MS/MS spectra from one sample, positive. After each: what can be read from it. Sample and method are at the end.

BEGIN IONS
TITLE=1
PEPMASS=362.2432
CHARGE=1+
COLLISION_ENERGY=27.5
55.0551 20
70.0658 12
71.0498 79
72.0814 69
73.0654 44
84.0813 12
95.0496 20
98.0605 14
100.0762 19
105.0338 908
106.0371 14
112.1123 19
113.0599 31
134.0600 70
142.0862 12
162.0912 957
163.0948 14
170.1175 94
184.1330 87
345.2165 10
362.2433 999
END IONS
C20H32N3O3+; most likely C20H31N3O3 as [M+H]+. No structure assigned.
Assigned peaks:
362.2433 precursor
184.1330 C10H18NO2+
170.1175 C9H16NO2+
162.0912 C10H12NO+
134.0600 C8H8NO+
105.0338 C7H5O+
73.0654 C4H9O+
72.0814 C4H10N+
71.0498 C4H7O+

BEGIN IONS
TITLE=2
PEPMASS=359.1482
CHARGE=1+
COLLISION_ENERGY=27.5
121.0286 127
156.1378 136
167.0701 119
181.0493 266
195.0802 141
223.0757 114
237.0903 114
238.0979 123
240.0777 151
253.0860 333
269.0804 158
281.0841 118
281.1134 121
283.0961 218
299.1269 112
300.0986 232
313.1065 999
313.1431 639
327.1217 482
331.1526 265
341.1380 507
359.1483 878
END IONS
C20H23O6+; most likely C20H22O6 as [M+H]+. No structure assigned. Likely class: 2-arylbenzofuran flavonoids.
Possible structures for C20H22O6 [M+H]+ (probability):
COc1cc(-c2cc3cc(CCCO)cc(OC)c3o2)cc(OC)c1O, p=44%
something else, p=56%
Assigned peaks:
359.1483 precursor
341.1380 C20H21O5+ (H2O lost)
313.1431 C19H21O4+ (CH2O2 lost)
313.1065 C18H17O5+ (C2H6O lost)
283.0961 C17H15O4+ (C3H8O2 lost)
269.0804 C16H13O4+ (C4H10O2 lost)
253.0860 C16H13O3+
240.0777 C15H12O3+•
223.0757 C15H11O2+
195.0802 C14H11O+
181.0493 C9H9O4+
167.0701 C9H11O3+
121.0286 C7H5O2+

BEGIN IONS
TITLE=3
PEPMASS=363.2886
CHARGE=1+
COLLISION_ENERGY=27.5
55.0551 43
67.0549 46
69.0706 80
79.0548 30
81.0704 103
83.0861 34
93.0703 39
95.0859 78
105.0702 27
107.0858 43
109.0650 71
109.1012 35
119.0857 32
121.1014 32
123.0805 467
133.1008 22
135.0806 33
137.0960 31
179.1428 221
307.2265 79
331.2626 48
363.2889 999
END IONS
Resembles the [M+H-H2O]+ spectrum of FA 20:2;O (m/z 307.2632); the precursor differs by +C3H4O. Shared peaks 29, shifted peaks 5. That gives C23H39O3+. The link is tentative.
Assigned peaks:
363.2889 precursor
179.1428 C12H19O+
137.0960 C9H13O+
135.0806 C9H11O+
133.1008 C10H13+
123.0805 C8H11O+
121.1014 C9H13+
119.0857 C9H11+
109.1012 C8H13+
107.0858 C8H11+
105.0702 C8H9+
95.0859 C7H11+
93.0703 C7H9+
83.0861 C6H11+
81.0704 C6H9+
79.0548 C6H7+
69.0706 C5H9+
67.0549 C5H7+
55.0551 C4H7+

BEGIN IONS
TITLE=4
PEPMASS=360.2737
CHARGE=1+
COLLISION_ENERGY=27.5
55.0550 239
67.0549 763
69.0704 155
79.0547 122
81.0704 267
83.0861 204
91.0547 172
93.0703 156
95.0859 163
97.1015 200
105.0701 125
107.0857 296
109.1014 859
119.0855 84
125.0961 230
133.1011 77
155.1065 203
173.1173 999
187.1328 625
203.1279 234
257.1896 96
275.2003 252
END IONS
C19H38NO5+; most likely C19H34O5 as [M+NH4]+. No structure assigned.
Assigned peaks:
275.2003 C18H27O2+ (CH11NO3 lost)
257.1896 C18H25O+
203.1279 C10H19O4+
187.1328 C10H19O3+
173.1173 C9H17O3+
155.1065 C9H15O2+
133.1011 C10H13+
125.0961 C8H13O+
119.0855 C9H11+
109.1014 C8H13+
107.0857 C8H11+
105.0701 C8H9+
97.1015 C7H13+
95.0859 C7H11+
93.0703 C7H9+
91.0547 C7H7+
83.0861 C6H11+
81.0704 C6H9+
79.0547 C6H7+
69.0704 C5H9+
67.0549 C5H7+
55.0550 C4H7+

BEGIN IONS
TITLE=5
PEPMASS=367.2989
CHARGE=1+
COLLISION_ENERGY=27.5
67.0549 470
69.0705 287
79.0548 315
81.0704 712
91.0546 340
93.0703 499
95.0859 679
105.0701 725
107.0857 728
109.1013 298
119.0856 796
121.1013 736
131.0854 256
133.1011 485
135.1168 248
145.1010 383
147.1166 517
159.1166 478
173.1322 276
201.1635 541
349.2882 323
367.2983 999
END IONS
Ion formula C26H39O+; adduct and structure open.
Assigned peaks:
367.2983 precursor
201.1635 C15H21+
173.1322 C13H17+
159.1166 C12H15+
147.1166 C11H15+
145.1010 C11H13+
135.1168 C10H15+
133.1011 C10H13+
131.0854 C10H11+
121.1013 C9H13+
119.0856 C9H11+
109.1013 C8H13+
107.0857 C8H11+
105.0701 C8H9+
95.0859 C7H11+
93.0703 C7H9+
91.0546 C7H7+
81.0704 C6H9+
79.0548 C6H7+
69.0705 C5H9+
67.0549 C5H7+

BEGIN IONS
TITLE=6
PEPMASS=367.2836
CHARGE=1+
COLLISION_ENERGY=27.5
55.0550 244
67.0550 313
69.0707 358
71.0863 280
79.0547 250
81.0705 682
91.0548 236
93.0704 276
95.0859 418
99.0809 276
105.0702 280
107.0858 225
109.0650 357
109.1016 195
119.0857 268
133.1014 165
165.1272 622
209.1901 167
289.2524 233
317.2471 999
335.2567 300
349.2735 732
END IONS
C22H39O4+; most likely C22H38O4 as [M+H]+. No structure assigned.
Assigned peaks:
349.2735 C22H37O3+ (H2O lost)
317.2471 C21H33O2+ (CH6O2 lost)
289.2524 C20H33O+ (C2H6O3 lost)
209.1901 C14H25O+
165.1272 C11H17O+
133.1014 C10H13+
119.0857 C9H11+
109.1016 C8H13+
109.0650 C7H9O+
107.0858 C8H11+
105.0702 C8H9+
99.0809 C6H11O+
95.0859 C7H11+
93.0704 C7H9+
91.0548 C7H7+
81.0705 C6H9+
79.0547 C6H7+
71.0863 C5H11+
69.0707 C5H9+
67.0550 C5H7+
55.0550 C4H7+

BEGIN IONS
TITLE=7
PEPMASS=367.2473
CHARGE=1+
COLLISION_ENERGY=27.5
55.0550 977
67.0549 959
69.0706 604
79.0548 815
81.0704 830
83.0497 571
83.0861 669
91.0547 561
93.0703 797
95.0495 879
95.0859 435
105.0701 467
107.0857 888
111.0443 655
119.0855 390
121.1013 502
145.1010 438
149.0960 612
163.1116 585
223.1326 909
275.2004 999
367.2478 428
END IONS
Ion formula C21H35O5+; adduct and structure open.
Assigned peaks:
367.2478 precursor
275.2004 C18H27O2+ (C3H8O3 lost)
223.1326 C13H19O3+
163.1116 C11H15O+
149.0960 C10H13O+
145.1010 C11H13+
121.1013 C9H13+
119.0855 C9H11+
111.0443 C6H7O2+
107.0857 C8H11+
105.0701 C8H9+
95.0859 C7H11+
95.0495 C6H7O+
93.0703 C7H9+
91.0547 C7H7+
83.0861 C6H11+
83.0497 C5H7O+
81.0704 C6H9+
79.0548 C6H7+
69.0706 C5H9+
67.0549 C5H7+
55.0550 C4H7+

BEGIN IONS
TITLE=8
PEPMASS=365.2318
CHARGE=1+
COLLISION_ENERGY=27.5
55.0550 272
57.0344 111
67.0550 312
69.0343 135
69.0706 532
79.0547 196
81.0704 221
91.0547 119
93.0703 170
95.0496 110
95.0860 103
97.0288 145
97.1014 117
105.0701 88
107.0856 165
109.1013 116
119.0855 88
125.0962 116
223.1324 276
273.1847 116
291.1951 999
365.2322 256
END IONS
Ion formula C21H33O5+; adduct and structure open.
Assigned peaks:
365.2322 precursor
291.1951 C18H27O3+ (C3H6O2 lost)
273.1847 C18H25O2+ (C3H8O3 lost)
223.1324 C13H19O3+
125.0962 C8H13O+
119.0855 C9H11+
109.1013 C8H13+
107.0856 C8H11+
105.0701 C8H9+
97.1014 C7H13+
97.0288 C5H5O2+
95.0860 C7H11+
95.0496 C6H7O+
93.0703 C7H9+
91.0547 C7H7+
81.0704 C6H9+
79.0547 C6H7+
69.0706 C5H9+
69.0343 C4H5O+
67.0550 C5H7+
57.0344 C3H5O+
55.0550 C4H7+

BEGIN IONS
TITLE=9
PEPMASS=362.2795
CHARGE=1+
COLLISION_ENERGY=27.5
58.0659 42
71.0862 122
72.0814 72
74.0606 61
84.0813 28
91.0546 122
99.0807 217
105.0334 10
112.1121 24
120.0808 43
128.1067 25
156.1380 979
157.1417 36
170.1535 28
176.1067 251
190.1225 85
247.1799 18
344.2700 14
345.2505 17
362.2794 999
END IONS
C21H36N3O2+; most likely C21H35N3O2 as [M+H]+. No structure assigned.
Assigned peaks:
362.2794 precursor
190.1225 C12H16NO+
176.1067 C11H14NO+
156.1380 C9H18NO+
120.0808 C8H10N+
99.0807 C6H11O+
91.0546 C7H7+
74.0606 C3H8NO+
72.0814 C4H10N+
71.0862 C5H11+
58.0659 C3H8N+

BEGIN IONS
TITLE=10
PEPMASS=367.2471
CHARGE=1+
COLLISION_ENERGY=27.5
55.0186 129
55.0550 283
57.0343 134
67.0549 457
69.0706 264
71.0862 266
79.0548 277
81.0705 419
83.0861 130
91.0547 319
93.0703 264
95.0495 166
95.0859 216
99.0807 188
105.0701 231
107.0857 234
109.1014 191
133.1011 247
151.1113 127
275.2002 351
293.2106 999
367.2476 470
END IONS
Ion formula C21H35O5+; adduct and structure open.
Assigned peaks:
367.2476 precursor
293.2106 C18H29O3+ (C3H6O2 lost)
275.2002 C18H27O2+ (C3H8O3 lost)
151.1113 C10H15O+
133.1011 C10H13+
109.1014 C8H13+
107.0857 C8H11+
105.0701 C8H9+
99.0807 C6H11O+
95.0859 C7H11+
95.0495 C6H7O+
93.0703 C7H9+
91.0547 C7H7+
83.0861 C6H11+
81.0705 C6H9+
79.0548 C6H7+
71.0862 C5H11+
69.0706 C5H9+
67.0549 C5H7+
57.0343 C3H5O+
55.0550 C4H7+
55.0186 C3H3O+

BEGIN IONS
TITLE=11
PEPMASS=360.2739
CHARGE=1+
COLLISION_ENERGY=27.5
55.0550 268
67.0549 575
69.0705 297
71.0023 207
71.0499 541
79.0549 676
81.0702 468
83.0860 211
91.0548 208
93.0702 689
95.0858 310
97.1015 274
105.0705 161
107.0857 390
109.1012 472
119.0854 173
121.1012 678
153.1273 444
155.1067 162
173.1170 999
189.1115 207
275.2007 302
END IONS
C19H38NO5+; most likely C19H34O5 as [M+NH4]+. No structure assigned.
Assigned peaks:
275.2007 C18H27O2+ (CH11NO3 lost)
189.1115 C9H17O4+
173.1170 C9H17O3+
155.1067 C9H15O2+
153.1273 C10H17O+
121.1012 C9H13+
119.0854 C9H11+
109.1012 C8H13+
107.0857 C8H11+
105.0705 C8H9+
97.1015 C7H13+
95.0858 C7H11+
93.0702 C7H9+
91.0548 C7H7+
83.0860 C6H11+
81.0702 C6H9+
79.0549 C6H7+
71.0499 C4H7O+
69.0705 C5H9+
67.0549 C5H7+
55.0550 C4H7+

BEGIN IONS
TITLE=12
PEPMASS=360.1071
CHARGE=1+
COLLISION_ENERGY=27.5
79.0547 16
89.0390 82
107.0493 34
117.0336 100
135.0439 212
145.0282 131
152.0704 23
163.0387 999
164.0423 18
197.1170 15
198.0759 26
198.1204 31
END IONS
Ion formula C18H18NO7+; adduct and structure open.
Assigned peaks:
163.0387 C9H7O3+
145.0282 C9H5O2+
135.0439 C8H7O2+
117.0336 C8H5O+
89.0390 C7H5+

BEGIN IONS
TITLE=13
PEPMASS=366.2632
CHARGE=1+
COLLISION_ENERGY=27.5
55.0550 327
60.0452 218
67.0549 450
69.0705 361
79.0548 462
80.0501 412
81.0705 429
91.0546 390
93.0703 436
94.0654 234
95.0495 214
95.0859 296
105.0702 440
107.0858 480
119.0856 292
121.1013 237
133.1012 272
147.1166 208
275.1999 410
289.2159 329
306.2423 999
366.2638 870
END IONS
Ion formula C21H36NO4+; adduct and structure open.
Assigned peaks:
366.2638 precursor
306.2423 C19H32NO2+ (C2H4O2 lost)
289.2159 C19H29O2+ (C2H7NO2 lost)
147.1166 C11H15+
133.1012 C10H13+
121.1013 C9H13+
119.0856 C9H11+
107.0858 C8H11+
105.0702 C8H9+
95.0859 C7H11+
95.0495 C6H7O+
94.0654 C6H8N+
93.0703 C7H9+
91.0546 C7H7+
81.0705 C6H9+
80.0501 C5H6N+
79.0548 C6H7+
69.0705 C5H9+
67.0549 C5H7+
60.0452 C2H6NO+
55.0550 C4H7+

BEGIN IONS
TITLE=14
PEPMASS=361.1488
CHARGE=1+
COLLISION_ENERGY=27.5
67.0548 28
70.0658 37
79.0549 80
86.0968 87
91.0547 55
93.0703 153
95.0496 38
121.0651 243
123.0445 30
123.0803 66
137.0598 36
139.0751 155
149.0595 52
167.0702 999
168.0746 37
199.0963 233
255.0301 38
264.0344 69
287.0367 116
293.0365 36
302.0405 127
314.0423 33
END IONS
C16H25O9+; most likely C16H24O9 as [M+H]+. No structure assigned.
Possible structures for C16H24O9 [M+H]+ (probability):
COC(=O)C1=COC(OC2OC(CO)C(O)C(O)C2O)C2CCCC12 (in silico), p=13%
something else, p=87%
Assigned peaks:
199.0963 C10H15O4+
167.0702 C9H11O3+
149.0595 C9H9O2+
139.0751 C8H11O2+
123.0803 C8H11O+
121.0651 C8H9O+
93.0703 C7H9+
91.0547 C7H7+
79.0549 C6H7+

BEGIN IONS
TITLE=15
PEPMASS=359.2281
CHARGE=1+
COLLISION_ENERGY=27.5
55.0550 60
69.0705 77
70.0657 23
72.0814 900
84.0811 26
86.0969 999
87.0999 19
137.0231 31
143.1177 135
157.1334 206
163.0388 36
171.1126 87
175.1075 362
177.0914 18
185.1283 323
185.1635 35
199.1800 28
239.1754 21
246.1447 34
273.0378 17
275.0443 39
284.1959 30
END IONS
C16H31N4O5+; most likely C16H30N4O5 as [M+H]+. No structure assigned.
Assigned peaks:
185.1283 C9H17N2O2+
175.1075 C7H15N2O3+
171.1126 C8H15N2O2+
157.1334 C8H17N2O+
143.1177 C7H15N2O+
86.0969 C5H12N+
72.0814 C4H10N+
69.0705 C5H9+
55.0550 C4H7+

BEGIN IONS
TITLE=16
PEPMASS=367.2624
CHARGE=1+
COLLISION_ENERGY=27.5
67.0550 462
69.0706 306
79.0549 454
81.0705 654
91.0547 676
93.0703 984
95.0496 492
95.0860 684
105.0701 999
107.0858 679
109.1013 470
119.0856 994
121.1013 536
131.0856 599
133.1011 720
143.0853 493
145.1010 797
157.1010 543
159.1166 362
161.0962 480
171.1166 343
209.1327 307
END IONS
Ion formula C25H35O2+; adduct and structure open.
Assigned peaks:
209.1327 C16H17+
171.1166 C13H15+
161.0962 C11H13O+
159.1166 C12H15+
157.1010 C12H13+
145.1010 C11H13+
143.0853 C11H11+
133.1011 C10H13+
131.0856 C10H11+
121.1013 C9H13+
119.0856 C9H11+
109.1013 C8H13+
107.0858 C8H11+
105.0701 C8H9+
95.0860 C7H11+
95.0496 C6H7O+
93.0703 C7H9+
91.0547 C7H7+
81.0705 C6H9+
79.0549 C6H7+
69.0706 C5H9+
67.0550 C5H7+

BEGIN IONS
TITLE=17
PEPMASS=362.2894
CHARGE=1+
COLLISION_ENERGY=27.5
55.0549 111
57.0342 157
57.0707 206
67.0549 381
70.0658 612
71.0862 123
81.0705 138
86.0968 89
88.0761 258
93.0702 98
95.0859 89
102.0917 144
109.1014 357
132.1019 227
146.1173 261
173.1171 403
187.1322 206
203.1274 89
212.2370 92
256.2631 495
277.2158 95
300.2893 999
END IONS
Ion formula C19H40NO5+; adduct and structure open.
Assigned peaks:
300.2893 C18H38NO2+ (CH2O3 lost)
277.2158 C18H29O2+ (CH11NO3 lost)
256.2631 C16H34NO+
212.2370 C14H30N+
203.1274 C10H19O4+
187.1322 C10H19O3+
173.1171 C9H17O3+
109.1014 C8H13+
95.0859 C7H11+
93.0702 C7H9+
81.0705 C6H9+
71.0862 C5H11+
67.0549 C5H7+
57.0707 C4H9+
57.0342 C3H5O+
55.0549 C4H7+

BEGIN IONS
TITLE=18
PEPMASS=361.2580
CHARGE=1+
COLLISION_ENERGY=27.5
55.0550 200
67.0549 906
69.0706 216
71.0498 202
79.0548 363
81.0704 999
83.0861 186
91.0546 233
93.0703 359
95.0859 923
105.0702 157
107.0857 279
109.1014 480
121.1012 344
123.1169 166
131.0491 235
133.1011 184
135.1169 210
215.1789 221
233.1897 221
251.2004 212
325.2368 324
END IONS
C19H37O6+; most likely C19H36O6 as [M+H]+. No structure assigned.
Assigned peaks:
325.2368 C19H33O4+ (2 H2O lost)
251.2004 C16H27O2+
233.1897 C16H25O+
215.1789 C16H23+
135.1169 C10H15+
133.1011 C10H13+
131.0491 C9H7O+
123.1169 C9H15+
121.1012 C9H13+
109.1014 C8H13+
107.0857 C8H11+
105.0702 C8H9+
95.0859 C7H11+
93.0703 C7H9+
91.0546 C7H7+
83.0861 C6H11+
81.0704 C6H9+
79.0548 C6H7+
71.0498 C4H7O+
69.0706 C5H9+
67.0549 C5H7+
55.0550 C4H7+

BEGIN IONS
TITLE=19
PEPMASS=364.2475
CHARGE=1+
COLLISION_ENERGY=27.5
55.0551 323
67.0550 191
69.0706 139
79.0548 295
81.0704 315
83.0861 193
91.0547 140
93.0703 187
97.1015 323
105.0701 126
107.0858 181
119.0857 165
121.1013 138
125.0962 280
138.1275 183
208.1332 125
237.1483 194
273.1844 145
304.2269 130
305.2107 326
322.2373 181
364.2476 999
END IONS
Ion formula C21H34NO4+; adduct and structure open.
Assigned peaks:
364.2476 precursor
322.2373 C19H32NO3+ (C2H2O lost)
305.2107 C19H29O3+ (C2H5NO lost)
304.2269 C19H30NO2+ (C2H4O2 lost)
273.1844 C18H25O2+ (C3H9NO2 lost)
237.1483 C14H21O3+
208.1332 C12H18NO2+
138.1275 C9H16N+
125.0962 C8H13O+
121.1013 C9H13+
119.0857 C9H11+
107.0858 C8H11+
105.0701 C8H9+
97.1015 C7H13+
93.0703 C7H9+
91.0547 C7H7+
83.0861 C6H11+
81.0704 C6H9+
79.0548 C6H7+
69.0706 C5H9+
67.0550 C5H7+
55.0551 C4H7+

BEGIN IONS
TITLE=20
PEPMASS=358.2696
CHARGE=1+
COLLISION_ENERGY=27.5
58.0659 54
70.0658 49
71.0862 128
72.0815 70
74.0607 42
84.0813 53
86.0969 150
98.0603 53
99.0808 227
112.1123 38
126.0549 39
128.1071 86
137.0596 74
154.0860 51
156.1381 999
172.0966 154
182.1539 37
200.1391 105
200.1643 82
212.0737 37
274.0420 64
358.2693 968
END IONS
C18H36N3O4+; most likely C18H35N3O4 as [M+H]+. No structure assigned.
Assigned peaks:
358.2693 precursor
200.1643 C11H22NO2+
200.1391 C9H18N3O2+
172.0966 C8H14NO3+
156.1381 C9H18NO+
154.0860 C8H12NO2+
137.0596 C8H9O2+
128.1071 C7H14NO+
99.0808 C6H11O+
98.0603 C5H8NO+
86.0969 C5H12N+
84.0813 C5H10N+
74.0607 C3H8NO+
72.0815 C4H10N+
71.0862 C5H11+
70.0658 C4H8N+
58.0659 C3H8N+

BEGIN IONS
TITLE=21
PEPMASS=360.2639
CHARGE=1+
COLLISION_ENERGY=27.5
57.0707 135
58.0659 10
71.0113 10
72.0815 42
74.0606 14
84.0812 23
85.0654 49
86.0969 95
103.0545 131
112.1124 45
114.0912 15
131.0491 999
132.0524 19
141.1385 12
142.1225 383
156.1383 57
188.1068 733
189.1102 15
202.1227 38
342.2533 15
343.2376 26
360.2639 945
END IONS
C21H34N3O2+; most likely C21H33N3O2 as [M+H]+. No structure assigned.
Assigned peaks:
360.2639 precursor
188.1068 C12H14NO+
156.1383 C9H18NO+
142.1225 C8H16NO+
131.0491 C9H7O+
112.1124 C7H14N+
103.0545 C8H7+
86.0969 C5H12N+
85.0654 C5H9O+
72.0815 C4H10N+
57.0707 C4H9+

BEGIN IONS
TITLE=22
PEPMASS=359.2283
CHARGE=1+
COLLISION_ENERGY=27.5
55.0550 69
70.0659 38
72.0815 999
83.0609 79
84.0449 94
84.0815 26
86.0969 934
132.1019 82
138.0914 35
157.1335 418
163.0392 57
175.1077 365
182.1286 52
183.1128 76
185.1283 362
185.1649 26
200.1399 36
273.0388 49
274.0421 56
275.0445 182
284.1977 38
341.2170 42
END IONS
C16H31N4O5+; most likely C16H30N4O5 as [M+H]+. No structure assigned.
Assigned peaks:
185.1283 C9H17N2O2+
183.1128 C9H15N2O2+
182.1286 C9H16N3O+
175.1077 C7H15N2O3+
163.0392 C9H7O3+
157.1335 C8H17N2O+
132.1019 C6H14NO2+
86.0969 C5H12N+
84.0449 C4H6NO+
83.0609 C4H7N2+
72.0815 C4H10N+
55.0550 C4H7+

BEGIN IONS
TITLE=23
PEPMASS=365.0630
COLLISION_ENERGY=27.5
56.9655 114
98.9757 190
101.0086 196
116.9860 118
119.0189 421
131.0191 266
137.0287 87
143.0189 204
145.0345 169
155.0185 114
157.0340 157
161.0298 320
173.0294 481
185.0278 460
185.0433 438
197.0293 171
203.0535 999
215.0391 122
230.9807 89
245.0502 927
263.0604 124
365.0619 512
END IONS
No confident match or formula.

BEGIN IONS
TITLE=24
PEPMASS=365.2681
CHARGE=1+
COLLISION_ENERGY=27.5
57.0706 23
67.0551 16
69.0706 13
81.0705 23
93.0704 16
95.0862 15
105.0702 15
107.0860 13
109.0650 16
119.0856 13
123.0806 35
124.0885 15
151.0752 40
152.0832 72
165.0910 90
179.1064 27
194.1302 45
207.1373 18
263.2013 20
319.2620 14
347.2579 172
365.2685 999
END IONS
Ion formula C22H37O4+; adduct and structure open.
Assigned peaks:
365.2685 precursor
347.2579 C22H35O3+ (H2O lost)
263.2013 C17H27O2+
207.1373 C13H19O2+
194.1302 C12H18O2+•
179.1064 C11H15O2+
165.0910 C10H13O2+
152.0832 C9H12O2+•
151.0752 C9H11O2+
123.0806 C8H11O+
119.0856 C9H11+
109.0650 C7H9O+
107.0860 C8H11+
105.0702 C8H9+
95.0862 C7H11+
93.0704 C7H9+
81.0705 C6H9+
69.0706 C5H9+
67.0551 C5H7+
57.0706 C4H9+

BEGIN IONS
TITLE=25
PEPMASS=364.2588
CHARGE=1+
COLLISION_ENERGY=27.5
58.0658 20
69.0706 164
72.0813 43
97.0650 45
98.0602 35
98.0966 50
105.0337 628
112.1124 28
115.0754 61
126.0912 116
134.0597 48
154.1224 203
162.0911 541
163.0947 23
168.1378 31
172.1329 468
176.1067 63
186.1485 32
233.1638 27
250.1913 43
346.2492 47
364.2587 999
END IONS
C20H34N3O3+; most likely C20H33N3O3 as [M+H]+. No structure assigned.
Assigned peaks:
364.2587 precursor
346.2492 C20H32N3O2+ (H2O lost)
250.1913 C14H24N3O+
186.1485 C10H20NO2+
176.1067 C11H14NO+
172.1329 C9H18NO2+
168.1378 C10H18NO+
162.0911 C10H12NO+
154.1224 C9H16NO+
134.0597 C8H8NO+
126.0912 C7H12NO+
115.0754 C6H11O2+
112.1124 C7H14N+
105.0337 C7H5O+
98.0966 C6H12N+
98.0602 C5H8NO+
97.0650 C6H9O+
72.0813 C4H10N+
69.0706 C5H9+

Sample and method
Species named by the depositors: Bombax ceiba
Instrument: Q Exactive
Data set: Reference metabolome of Bombax ceiba, several tissues, redundant spectra removed
